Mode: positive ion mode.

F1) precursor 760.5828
> mz: 60.0814; abundance: 5; ann: C3H10N+
> mz: 71.0735; abundance: 3
> mz: 86.0968; abundance: 29; ann: C5H12N+
> mz: 98.9844; abundance: 3
> mz: 104.1073; abundance: 2
> mz: 124.9998; abundance: 21; ann: C2H6O4P+
> mz: 184.0731; abundance: 100; ann: C5H15NO4P+
> mz: 185.0767; abundance: 6
Annotation: Fragments are those of a phosphatidylcholine. Mass fits PC 34:1, C42H82NO8P, as [M+H]+. Eluted at 5.6 min.

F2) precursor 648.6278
> mz: 67.0547; abundance: 9; ann: C5H7+
> mz: 69.0704; abundance: 5; ann: C5H9+
> mz: 79.0547; abundance: 7; ann: C6H7+
> mz: 81.0703; abundance: 7; ann: C6H9+
> mz: 82.0655; abundance: 23; ann: C5H8N+
> mz: 93.0701; abundance: 5; ann: C7H9+
> mz: 95.0859; abundance: 5; ann: C7H11+
> mz: 184.0730; abundance: 6
> mz: 252.2679; abundance: 8; ann: C17H34N+
> mz: 262.2523; abundance: 10; ann: C18H32N+
> mz: 264.2677; abundance: 100; ann: C18H34N+
> mz: 265.2715; abundance: 17
> mz: 282.2784; abundance: 10; ann: C18H36NO+
> mz: 630.6166; abundance: 8; ann: C42H80NO2+ (loss of H2O)
Annotation: ceramide; Cer 18:1;O2/24:1; C42H81NO3; [M+H]+. Double-bond positions are not determined. Eluted at 5.6 min.

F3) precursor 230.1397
> mz: 57.0704; abundance: 3; ann: C4H9+
> mz: 58.0658; abundance: 4; ann: C3H8N+
> mz: 66.0345; abundance: 2; ann: C4H4N+
> mz: 70.0656; abundance: 3; ann: C4H8N+
> mz: 82.0656; abundance: 5; ann: C5H8N+
> mz: 107.0604; abundance: 9; ann: C6H7N2+
> mz: 124.0869; abundance: 18; ann: C6H10N3+
> mz: 148.0867; abundance: 17; ann: C8H10N3+ (loss of C4H6N2)
> mz: 149.0819; abundance: 6; ann: C7H9N4+ (loss of C5H7N)
> mz: 172.0864; abundance: 2; ann: C10H10N3+ (loss of C2H6N2)
> mz: 189.1134; abundance: 5; ann: C10H13N4+ (loss of C2H3N)
> mz: 214.1070; abundance: 2
> mz: 228.2317; abundance: 3
> mz: 230.1395; abundance: 100; ann: C12H16N5+ precursor
Annotation: The ion is C12H16N5+. (p = 0.91). Eluted at 5.6 min.

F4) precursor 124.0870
> mz: 80.0499; abundance: 19; ann: C5H6N+ (loss of CH4N2)
> mz: 81.0703; abundance: 1
> mz: 82.0656; abundance: 2; ann: C5H8N+ (loss of CH2N2)
> mz: 83.0608; abundance: 8; ann: C4H7N2+ (loss of C2H3N)
> mz: 84.0447; abundance: 3
> mz: 84.0560; abundance: 1; ann: C3H6N3+ (loss of C3H4)
> mz: 95.0495; abundance: 4
> mz: 96.0446; abundance: 9
> mz: 98.0602; abundance: 1
> mz: 105.0700; abundance: 1
> mz: 106.0290; abundance: 2
> mz: 107.0605; abundance: 3; ann: C6H7N2+ (loss of NH3)
> mz: 108.0445; abundance: 2
> mz: 124.0869; abundance: 100; ann: C6H10N3+ precursor
Annotation: The ion is C6H10N3+. May be an in-source fragment. (p = 1.00). Eluted at 5.6 min.

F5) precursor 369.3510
> mz: 57.0705; abundance: 20; ann: C4H9+
> mz: 67.0548; abundance: 24; ann: C5H7+
> mz: 69.0704; abundance: 23; ann: C5H9+
> mz: 81.0703; abundance: 47; ann: C6H9+
> mz: 83.0859; abundance: 20; ann: C6H11+
> mz: 93.0702; abundance: 23; ann: C7H9+
> mz: 95.0858; abundance: 55; ann: C7H11+
> mz: 105.0701; abundance: 26; ann: C8H9+
> mz: 107.0856; abundance: 23; ann: C8H11+
> mz: 109.1013; abundance: 41; ann: C8H13+
> mz: 135.1167; abundance: 31; ann: C10H15+
> mz: 147.1166; abundance: 54; ann: C11H15+
> mz: 161.1322; abundance: 37; ann: C12H17+
> mz: 369.3506; abundance: 100; ann: C27H45+ precursor
Annotation: The ion is C27H45+. Class: Steroids and steroid derivatives. (p = 1.00). Eluted at 5.6 min.

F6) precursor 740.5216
> mz: 57.0705; abundance: 44; ann: C4H9+
> mz: 67.0548; abundance: 53; ann: C5H7+
> mz: 69.0704; abundance: 19; ann: C5H9+
> mz: 71.0860; abundance: 27; ann: C5H11+
> mz: 79.0547; abundance: 30; ann: C6H7+
> mz: 81.0703; abundance: 47; ann: C6H9+
> mz: 91.0545; abundance: 44; ann: C7H7+
> mz: 93.0702; abundance: 23; ann: C7H9+
> mz: 95.0858; abundance: 45; ann: C7H11+
> mz: 105.0701; abundance: 22; ann: C8H9+
> mz: 313.2729; abundance: 45; ann: C19H37O3+
> mz: 599.5023; abundance: 100; ann: C39H67O4+
> mz: 600.5056; abundance: 39
> mz: 601.5165; abundance: 32; ann: C39H69O4+
Annotation: The ion is C41H75NO8P+. (p = 1.00). Eluted at 5.7 min.

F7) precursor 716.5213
> mz: 55.0549; abundance: 10; ann: C4H7+
> mz: 57.0705; abundance: 25; ann: C4H9+
> mz: 67.0548; abundance: 43; ann: C5H7+
> mz: 69.0704; abundance: 14; ann: C5H9+
> mz: 71.0861; abundance: 16; ann: C5H11+
> mz: 81.0703; abundance: 44; ann: C6H9+
> mz: 86.0967; abundance: 12; ann: C5H12N+
> mz: 93.0702; abundance: 10; ann: C7H9+
> mz: 95.0858; abundance: 36; ann: C7H11+
> mz: 109.1012; abundance: 14; ann: C8H13+
> mz: 184.0730; abundance: 35; ann: C5H15NO4P+
> mz: 575.5019; abundance: 100; ann: C37H67O4+
> mz: 576.5054; abundance: 37
> mz: 577.5131; abundance: 11
Annotation: The ion is C39H75NO8P+. Class: Glycerophospholipids. (p = 1.00). Eluted at 5.7 min.

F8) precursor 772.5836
> mz: 57.0705; abundance: 2
> mz: 60.0814; abundance: 6; ann: C3H10N+
> mz: 67.0548; abundance: 3
> mz: 70.0656; abundance: 5; ann: C4H8N+
> mz: 71.0735; abundance: 3
> mz: 81.0703; abundance: 3
> mz: 86.0968; abundance: 33; ann: C5H12N+
> mz: 95.0858; abundance: 2
> mz: 98.9844; abundance: 3
> mz: 104.1071; abundance: 2
> mz: 124.9997; abundance: 21; ann: C2H6O4P+
> mz: 184.0731; abundance: 100; ann: C5H15NO4P+
> mz: 185.0766; abundance: 4
> mz: 629.5428; abundance: 4
Annotation: The ion is C43H83NO8P+. (p = 0.99). Eluted at 5.7 min.

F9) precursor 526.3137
> mz: 57.0705; abundance: 33; ann: C4H9+
> mz: 60.0450; abundance: 16; ann: C2H6NO+
> mz: 71.0860; abundance: 22; ann: C5H11+
> mz: 81.0703; abundance: 10; ann: C6H9+
> mz: 85.1015; abundance: 12; ann: C6H13+
> mz: 88.0396; abundance: 87; ann: C3H6NO2+
> mz: 95.0858; abundance: 14; ann: C7H11+
> mz: 98.9844; abundance: 40; ann: H4O4P+
> mz: 106.0500; abundance: 37; ann: C3H8NO3+
> mz: 155.0101; abundance: 31; ann: C3H8O5P+
> mz: 341.3040; abundance: 100; ann: C21H41O3+
> mz: 342.3077; abundance: 23
> mz: 354.2995; abundance: 10; ann: C21H40NO3+
> mz: 421.2698; abundance: 25; ann: C21H42O6P+
Annotation: [M+H]+ of LPS 18:0, C24H48NO9P. (p = 0.94). Eluted at 5.7 min.

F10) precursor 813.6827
> mz: 60.0814; abundance: 6; ann: C3H10N+
> mz: 71.0735; abundance: 3
> mz: 86.0968; abundance: 29; ann: C5H12N+
> mz: 98.9844; abundance: 3
> mz: 104.1072; abundance: 2
> mz: 124.9998; abundance: 20; ann: C2H6O4P+
> mz: 184.0731; abundance: 100; ann: C5H15NO4P+
> mz: 185.0766; abundance: 6
Annotation: SM 42:2;O2, C47H93N2O6P, [M+H]+; sphingomyelin by its class-specific fragments. Eluted at 5.7 min.

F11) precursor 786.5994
> mz: 60.0814; abundance: 6; ann: C3H10N+
> mz: 71.0734; abundance: 3
> mz: 86.0968; abundance: 30; ann: C5H12N+
> mz: 98.9844; abundance: 3
> mz: 124.9997; abundance: 21; ann: C2H6O4P+
> mz: 184.0730; abundance: 100; ann: C5H15NO4P+
> mz: 185.0765; abundance: 4
Annotation: [M+H]+ of PC 36:2, C44H84NO8P (rule-based lipid annotation). Eluted at 5.7 min.

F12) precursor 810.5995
> mz: 60.0814; abundance: 6; ann: C3H10N+
> mz: 71.0734; abundance: 4
> mz: 86.0968; abundance: 33; ann: C5H12N+
> mz: 98.9844; abundance: 3
> mz: 104.1072; abundance: 2
> mz: 124.9998; abundance: 21; ann: C2H6O4P+
> mz: 184.0731; abundance: 100; ann: C5H15NO4P+
> mz: 185.0767; abundance: 3
Annotation: Lipid: PC 38:4 (C46H84NO8P, [M+H]+). Eluted at 5.7 min.

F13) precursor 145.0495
> mz: 53.0393; abundance: 7; ann: C4H5+ (loss of C2H4O4)
> mz: 57.0341; abundance: 5; ann: C3H5O+ (loss of C3H4O3)
> mz: 62.9297; abundance: 10
> mz: 71.0497; abundance: 30; ann: C4H7O+ (loss of C2H2O3)
> mz: 81.0339; abundance: 10; ann: C5H5O+ (loss of CH2O2 + H2O)
> mz: 85.0288; abundance: 6; ann: C4H5O2+ (loss of C2H4O2)
> mz: 98.0968; abundance: 5
> mz: 99.0443; abundance: 100; ann: C5H7O2+ (loss of CH2O2)
> mz: 100.0474; abundance: 6
> mz: 103.9559; abundance: 5
> mz: 121.9662; abundance: 32
> mz: 123.9643; abundance: 13
> mz: 127.0389; abundance: 23; ann: C6H7O3+ (loss of H2O)
> mz: 145.0493; abundance: 12; ann: C6H9O4+ precursor
Annotation: The ion is C6H9O4+. (p = 1.00). Eluted at 5.7 min.

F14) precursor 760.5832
> mz: 60.0814; abundance: 6; ann: C3H10N+
> mz: 71.0734; abundance: 3
> mz: 86.0968; abundance: 29; ann: C5H12N+
> mz: 98.9843; abundance: 3
> mz: 124.9997; abundance: 20; ann: C2H6O4P+
> mz: 184.0730; abundance: 100; ann: C5H15NO4P+
> mz: 185.0766; abundance: 6
Annotation: Lipid: PC 34:1 (C42H82NO8P, [M+H]+). Eluted at 5.7 min.

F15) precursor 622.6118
> mz: 57.0705; abundance: 54; ann: C4H9+
> mz: 67.0548; abundance: 56; ann: C5H7+
> mz: 70.0656; abundance: 25; ann: C4H8N+
> mz: 71.0860; abundance: 31; ann: C5H11+
> mz: 79.0546; abundance: 42; ann: C6H7+
> mz: 81.0703; abundance: 49; ann: C6H9+
> mz: 82.0655; abundance: 22; ann: C5H8N+
> mz: 85.1015; abundance: 21; ann: C6H13+
> mz: 91.0545; abundance: 63; ann: C7H7+
> mz: 93.0702; abundance: 36; ann: C7H9+
> mz: 95.0857; abundance: 46; ann: C7H11+
> mz: 105.0700; abundance: 26; ann: C8H9+
> mz: 184.0729; abundance: 21
> mz: 264.2676; abundance: 100; ann: C18H34N+
Annotation: ceramide; Cer 18:1;O2/22:0; C40H79NO3; [M+H]+. Eluted at 5.7 min.

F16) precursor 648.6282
> mz: 56.0502; abundance: 9; ann: C3H6N+
> mz: 67.0548; abundance: 10; ann: C5H7+
> mz: 69.0704; abundance: 8; ann: C5H9+
> mz: 70.0657; abundance: 21; ann: C4H8N+
> mz: 72.0813; abundance: 9; ann: C4H10N+
> mz: 81.0703; abundance: 9; ann: C6H9+
> mz: 82.0656; abundance: 21; ann: C5H8N+
> mz: 84.0812; abundance: 16; ann: C5H10N+
> mz: 86.0968; abundance: 19
> mz: 184.0731; abundance: 14
> mz: 262.2522; abundance: 9; ann: C18H32N+
> mz: 264.2678; abundance: 100; ann: C18H34N+
> mz: 265.2717; abundance: 16
> mz: 282.2787; abundance: 10; ann: C18H36NO+
Annotation: Level 3: Cer 18:1;O2/24:1 | C42H81NO3 | [M+H]+. Eluted at 5.8 min.

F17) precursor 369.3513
> mz: 67.0548; abundance: 27; ann: C5H7+
> mz: 69.0705; abundance: 23; ann: C5H9+
> mz: 81.0703; abundance: 51; ann: C6H9+
> mz: 83.0859; abundance: 24; ann: C6H11+
> mz: 93.0702; abundance: 23; ann: C7H9+
> mz: 95.0858; abundance: 49; ann: C7H11+
> mz: 105.0701; abundance: 27; ann: C8H9+
> mz: 107.0857; abundance: 22; ann: C8H11+
> mz: 109.1013; abundance: 45; ann: C8H13+
> mz: 119.0856; abundance: 24; ann: C9H11+
> mz: 135.1167; abundance: 37; ann: C10H15+
> mz: 147.1166; abundance: 56; ann: C11H15+
> mz: 161.1322; abundance: 42; ann: C12H17+
> mz: 369.3508; abundance: 100; ann: C27H45+ precursor
Annotation: The ion is C27H45+. (p = 1.00). Eluted at 5.8 min.

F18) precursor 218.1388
> mz: 70.0657; abundance: 9; ann: C4H8N+
> mz: 84.0812; abundance: 16; ann: C5H10N+
> mz: 90.0553; abundance: 8; ann: C3H8NO2+
> mz: 128.1069; abundance: 8; ann: C7H14NO+ (loss of C3H6O3)
> mz: 135.9259; abundance: 11
> mz: 136.9308; abundance: 8
> mz: 153.9368; abundance: 15
> mz: 154.9415; abundance: 16
> mz: 172.9521; abundance: 34
> mz: 195.9678; abundance: 11
> mz: 200.1279; abundance: 100; ann: C10H18NO3+ (loss of H2O)
> mz: 201.1310; abundance: 11
> mz: 216.1225; abundance: 10
> mz: 218.1382; abundance: 17; ann: C10H20NO4+ precursor
Annotation: The ion is C10H20NO4+. (p = 0.95). Eluted at 5.9 min.

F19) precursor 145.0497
> mz: 53.0393; abundance: 7; ann: C4H5+ (loss of C2H4O4)
> mz: 55.0184; abundance: 4; ann: C3H3O+ (loss of C3H6O3)
> mz: 57.0342; abundance: 5; ann: C3H5O+ (loss of C3H4O3)
> mz: 62.9297; abundance: 5
> mz: 71.0497; abundance: 28; ann: C4H7O+ (loss of C2H2O3)
> mz: 81.0339; abundance: 11; ann: C5H5O+ (loss of CH2O2 + H2O)
> mz: 85.0288; abundance: 5; ann: C4H5O2+ (loss of C2H4O2)
> mz: 86.0604; abundance: 3
> mz: 98.0603; abundance: 5
> mz: 99.0443; abundance: 100; ann: C5H7O2+ (loss of CH2O2)
> mz: 100.0477; abundance: 5
> mz: 121.9661; abundance: 12
> mz: 127.0389; abundance: 21; ann: C6H7O3+ (loss of H2O)
> mz: 145.0494; abundance: 11; ann: C6H9O4+ precursor
Annotation: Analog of adipic acid (O=C(O)CCCCC(=O)O); mass difference -2.0157, -H2. Formula C6H8O4, [M+H]+. The formula is firmer than the structure. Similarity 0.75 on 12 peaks. Eluted at 5.9 min.

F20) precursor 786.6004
> mz: 56.0502; abundance: 5; ann: C3H6N+
> mz: 60.0814; abundance: 6; ann: C3H10N+
> mz: 70.0657; abundance: 29; ann: C4H8N+
> mz: 72.0813; abundance: 8; ann: C4H10N+
> mz: 84.0448; abundance: 8; ann: C4H6NO+
> mz: 84.0812; abundance: 18; ann: C5H10N+
> mz: 86.0968; abundance: 46; ann: C5H12N+
> mz: 110.0714; abundance: 10
> mz: 120.0808; abundance: 9; ann: C8H10N+
> mz: 124.9998; abundance: 22; ann: C2H6O4P+
> mz: 129.1022; abundance: 8
> mz: 136.0757; abundance: 6; ann: C8H10NO+
> mz: 184.0731; abundance: 100; ann: C5H15NO4P+
> mz: 185.0768; abundance: 4
Annotation: Fragments are those of a phosphatidylcholine. Mass fits PC 36:2, C44H84NO8P, as [M+H]+. Eluted at 5.9 min.

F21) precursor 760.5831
> mz: 56.0502; abundance: 10; ann: C3H6N+
> mz: 70.0657; abundance: 59; ann: C4H8N+
> mz: 72.0813; abundance: 14; ann: C4H10N+
> mz: 84.0448; abundance: 18; ann: C4H6NO+
> mz: 84.0812; abundance: 37; ann: C5H10N+
> mz: 86.0968; abundance: 58; ann: C5H12N+
> mz: 110.0714; abundance: 22
> mz: 120.0808; abundance: 16; ann: C8H10N+
> mz: 124.9998; abundance: 20; ann: C2H6O4P+
> mz: 129.1022; abundance: 19
> mz: 136.0756; abundance: 11; ann: C8H10NO+
> mz: 159.0914; abundance: 6
> mz: 184.0731; abundance: 100; ann: C5H15NO4P+
> mz: 185.0769; abundance: 6
Annotation: Lipid: PC 34:1 (C42H82NO8P, [M+H]+). Eluted at 5.9 min.

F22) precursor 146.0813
> mz: 53.0393; abundance: 6; ann: C4H5+ (loss of C2H7NO3)
> mz: 55.0185; abundance: 4; ann: C3H3O+ (loss of C3H9NO2)
> mz: 57.0341; abundance: 5; ann: C3H5O+ (loss of C3H7NO2)
> mz: 62.9297; abundance: 4
> mz: 71.0497; abundance: 29; ann: C4H7O+ (loss of C2H5NO2)
> mz: 81.0339; abundance: 11; ann: C5H5O+ (loss of CH7NO2)
> mz: 85.0288; abundance: 5; ann: C4H5O2+ (loss of C2H7NO)
> mz: 86.0604; abundance: 4
> mz: 99.0443; abundance: 100; ann: C5H7O2+ (loss of CH5NO)
> mz: 100.0477; abundance: 7
> mz: 121.9661; abundance: 10
> mz: 123.9642; abundance: 7
> mz: 127.0389; abundance: 22
> mz: 146.0808; abundance: 7; ann: C6H12NO3+ precursor
Annotation: Ion formula probably C6H12NO3+. (p = 0.76). Eluted at 6.0 min.

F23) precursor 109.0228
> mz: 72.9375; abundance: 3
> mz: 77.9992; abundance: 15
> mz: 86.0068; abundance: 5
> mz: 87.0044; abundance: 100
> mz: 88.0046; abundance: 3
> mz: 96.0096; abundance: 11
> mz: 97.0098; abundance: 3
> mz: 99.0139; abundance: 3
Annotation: Unknown. Eluted at 6.0 min.

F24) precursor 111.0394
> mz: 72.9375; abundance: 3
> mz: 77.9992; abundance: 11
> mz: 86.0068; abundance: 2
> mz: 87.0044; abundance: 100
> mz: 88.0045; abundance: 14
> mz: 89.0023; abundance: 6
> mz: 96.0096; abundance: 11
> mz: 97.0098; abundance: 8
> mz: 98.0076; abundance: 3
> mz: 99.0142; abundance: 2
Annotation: No confident match or formula. Eluted at 6.0 min.

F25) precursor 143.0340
> mz: 53.0393; abundance: 7; ann: C4H5+ (loss of C2H2O4)
> mz: 55.0186; abundance: 5; ann: C3H3O+ (loss of C3H4O3)
> mz: 56.9429; abundance: 5
> mz: 70.0657; abundance: 7
> mz: 71.0497; abundance: 28; ann: C4H7O+ (loss of C2O3)
> mz: 81.0339; abundance: 9; ann: C5H5O+ (loss of CH2O3)
> mz: 85.0288; abundance: 5; ann: C4H5O2+ (loss of C2H2O2)
> mz: 98.0603; abundance: 11
> mz: 98.0967; abundance: 6
> mz: 99.0443; abundance: 100; ann: C5H7O2+ (loss of CO2)
> mz: 113.9638; abundance: 8
> mz: 121.9662; abundance: 12
> mz: 127.0389; abundance: 21
> mz: 143.0338; abundance: 48; ann: C6H7O4+ precursor
Annotation: The ion is C6H7O4+. (p = 0.98). Eluted at 6.0 min.

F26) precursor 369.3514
> mz: 67.0548; abundance: 23; ann: C5H7+
> mz: 69.0704; abundance: 21; ann: C5H9+
> mz: 81.0703; abundance: 49; ann: C6H9+
> mz: 83.0859; abundance: 19; ann: C6H11+
> mz: 93.0702; abundance: 20; ann: C7H9+
> mz: 95.0858; abundance: 45; ann: C7H11+
> mz: 105.0701; abundance: 24; ann: C8H9+
> mz: 107.0857; abundance: 20; ann: C8H11+
> mz: 109.1013; abundance: 39; ann: C8H13+
> mz: 119.0856; abundance: 20; ann: C9H11+
> mz: 135.1167; abundance: 31; ann: C10H15+
> mz: 147.1166; abundance: 51; ann: C11H15+
> mz: 161.1322; abundance: 39; ann: C12H17+
> mz: 369.3506; abundance: 100; ann: C27H45+ precursor
Annotation: The ion is C27H45+. (p = 1.00). Eluted at 6.0 min.

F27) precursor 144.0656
> mz: 53.0393; abundance: 6; ann: C4H5+ (loss of C2H5NO3)
> mz: 55.0185; abundance: 5; ann: C3H3O+ (loss of C3H7NO2)
> mz: 57.0341; abundance: 4
> mz: 62.9297; abundance: 3
> mz: 70.0656; abundance: 3
> mz: 71.0497; abundance: 29; ann: C4H7O+ (loss of C2H3NO2)
> mz: 81.0340; abundance: 10; ann: C5H5O+ (loss of CH5NO2)
> mz: 85.0288; abundance: 4; ann: C4H5O2+ (loss of C2H5NO)
> mz: 98.0603; abundance: 6
> mz: 98.0966; abundance: 3
> mz: 99.0443; abundance: 100; ann: C5H7O2+ (loss of CH3NO)
> mz: 100.0475; abundance: 3
> mz: 121.9661; abundance: 10
> mz: 127.0389; abundance: 23; ann: C6H7O3+ (loss of NH3)
Annotation: The ion is C6H10NO3+. (p = 1.00). Eluted at 6.0 min.
Ranked candidates for C6H6O3 [M+NH4]+: 3-hydroxy-5-methylfuran-2-carbaldehyde, Cc1cc(O)c(C=O)o1: 0.08; 2-methyl-5-methylenefuran-3,4-dione, C=C1OC(C)C(=O)C1=O: 0.07; not listed: 0.85

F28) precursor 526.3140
> mz: 57.0706; abundance: 35; ann: C4H9+
> mz: 60.0451; abundance: 20; ann: C2H6NO+
> mz: 70.0657; abundance: 15; ann: C4H8N+
> mz: 71.0860; abundance: 24; ann: C5H11+
> mz: 84.0812; abundance: 18; ann: C5H10N+
> mz: 85.1016; abundance: 14; ann: C6H13+
> mz: 88.0396; abundance: 85; ann: C3H6NO2+
> mz: 95.0859; abundance: 14; ann: C7H11+
> mz: 98.9844; abundance: 37; ann: H4O4P+
> mz: 106.0501; abundance: 37; ann: C3H8NO3+
> mz: 155.0101; abundance: 31; ann: C3H8O5P+
> mz: 341.3041; abundance: 100; ann: C21H41O3+
> mz: 342.3070; abundance: 21
> mz: 421.2700; abundance: 21; ann: C21H42O6P+
Annotation: [M+H]+ of LPS 18:0, C24H48NO9P. (p = 0.92). Eluted at 6.1 min.

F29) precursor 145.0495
> mz: 53.0393; abundance: 7; ann: C4H5+ (loss of C2H4O4)
> mz: 55.0185; abundance: 5; ann: C3H3O+ (loss of C3H6O3)
> mz: 62.9297; abundance: 4
> mz: 71.0496; abundance: 30; ann: C4H7O+ (loss of C2H2O3)
> mz: 81.0339; abundance: 10; ann: C5H5O+ (loss of CH2O2 + H2O)
> mz: 85.0288; abundance: 4; ann: C4H5O2+ (loss of C2H4O2)
> mz: 98.0603; abundance: 6
> mz: 99.0443; abundance: 100; ann: C5H7O2+ (loss of CH2O2)
> mz: 100.0476; abundance: 5
> mz: 121.9662; abundance: 10
> mz: 122.0193; abundance: 5
> mz: 123.9645; abundance: 4
> mz: 127.0389; abundance: 22; ann: C6H7O3+ (loss of H2O)
> mz: 145.0492; abundance: 10; ann: C6H9O4+ precursor
Annotation: The ion is C6H9O4+. (p = 1.00). Eluted at 6.1 min.

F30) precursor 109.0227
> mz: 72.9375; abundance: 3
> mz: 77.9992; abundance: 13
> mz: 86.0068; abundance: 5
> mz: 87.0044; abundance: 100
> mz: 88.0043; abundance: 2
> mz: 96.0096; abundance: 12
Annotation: Unknown. Eluted at 6.1 min.

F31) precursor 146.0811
> mz: 53.0393; abundance: 6; ann: C4H5+ (loss of C2H7NO3)
> mz: 55.0185; abundance: 5; ann: C3H3O+ (loss of C3H9NO2)
> mz: 57.0342; abundance: 4; ann: C3H5O+ (loss of C3H7NO2)
> mz: 62.9297; abundance: 4
> mz: 71.0496; abundance: 32; ann: C4H7O+ (loss of C2H5NO2)
> mz: 81.0339; abundance: 12; ann: C5H5O+ (loss of CH7NO2)
> mz: 85.0288; abundance: 4
> mz: 99.0443; abundance: 100; ann: C5H7O2+ (loss of CH5NO)
> mz: 100.0476; abundance: 8
> mz: 121.9661; abundance: 13
> mz: 122.0192; abundance: 8
> mz: 123.9643; abundance: 7
> mz: 127.0389; abundance: 22
> mz: 146.0808; abundance: 7; ann: C6H12NO3+ precursor
Annotation: Ion formula probably C6H12NO3+. (p = 0.76). Eluted at 6.1 min.

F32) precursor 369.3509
> mz: 67.0548; abundance: 24; ann: C5H7+
> mz: 69.0704; abundance: 24; ann: C5H9+
> mz: 81.0703; abundance: 53; ann: C6H9+
> mz: 83.0860; abundance: 19; ann: C6H11+
> mz: 93.0702; abundance: 23; ann: C7H9+
> mz: 95.0859; abundance: 53; ann: C7H11+
> mz: 105.0701; abundance: 28; ann: C8H9+
> mz: 107.0858; abundance: 22; ann: C8H11+
> mz: 109.1014; abundance: 45; ann: C8H13+
> mz: 119.0856; abundance: 25; ann: C9H11+
> mz: 135.1167; abundance: 32; ann: C10H15+
> mz: 147.1167; abundance: 58; ann: C11H15+
> mz: 161.1323; abundance: 41; ann: C12H17+
> mz: 369.3506; abundance: 100; ann: C27H45+ precursor
Annotation: The ion is C27H45+. (p = 1.00). Eluted at 6.2 min.

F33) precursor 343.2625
> mz: 67.0548; abundance: 43; ann: C5H7+
> mz: 79.0546; abundance: 28; ann: C6H7+
> mz: 81.0703; abundance: 45; ann: C6H9+
> mz: 91.0545; abundance: 36; ann: C7H7+
> mz: 93.0702; abundance: 50; ann: C7H9+
> mz: 95.0858; abundance: 39; ann: C7H11+
> mz: 107.0857; abundance: 41; ann: C8H11+
> mz: 119.0856; abundance: 32; ann: C9H11+
> mz: 121.1009; abundance: 30; ann: C9H13+
> mz: 131.0853; abundance: 30; ann: C10H11+
> mz: 133.1010; abundance: 31; ann: C10H13+
> mz: 145.1013; abundance: 26; ann: C11H13+
> mz: 295.8914; abundance: 27
> mz: 343.2622; abundance: 100; ann: C23H35O2+ precursor
Annotation: The ion is C23H35O2+. (p = 1.00). Eluted at 6.2 min.

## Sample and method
Source: Mus musculus
Mass spectrometer: Q Exactive Plus
Study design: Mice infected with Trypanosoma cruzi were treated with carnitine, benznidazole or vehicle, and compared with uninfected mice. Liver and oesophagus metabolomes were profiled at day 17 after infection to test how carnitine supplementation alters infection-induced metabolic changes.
Strain: C3H/HeJ
Method: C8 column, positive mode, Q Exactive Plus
Material: liver
Treatment: uninfected, no treatment
Time: 17 days after infection
Health: healthy
Study: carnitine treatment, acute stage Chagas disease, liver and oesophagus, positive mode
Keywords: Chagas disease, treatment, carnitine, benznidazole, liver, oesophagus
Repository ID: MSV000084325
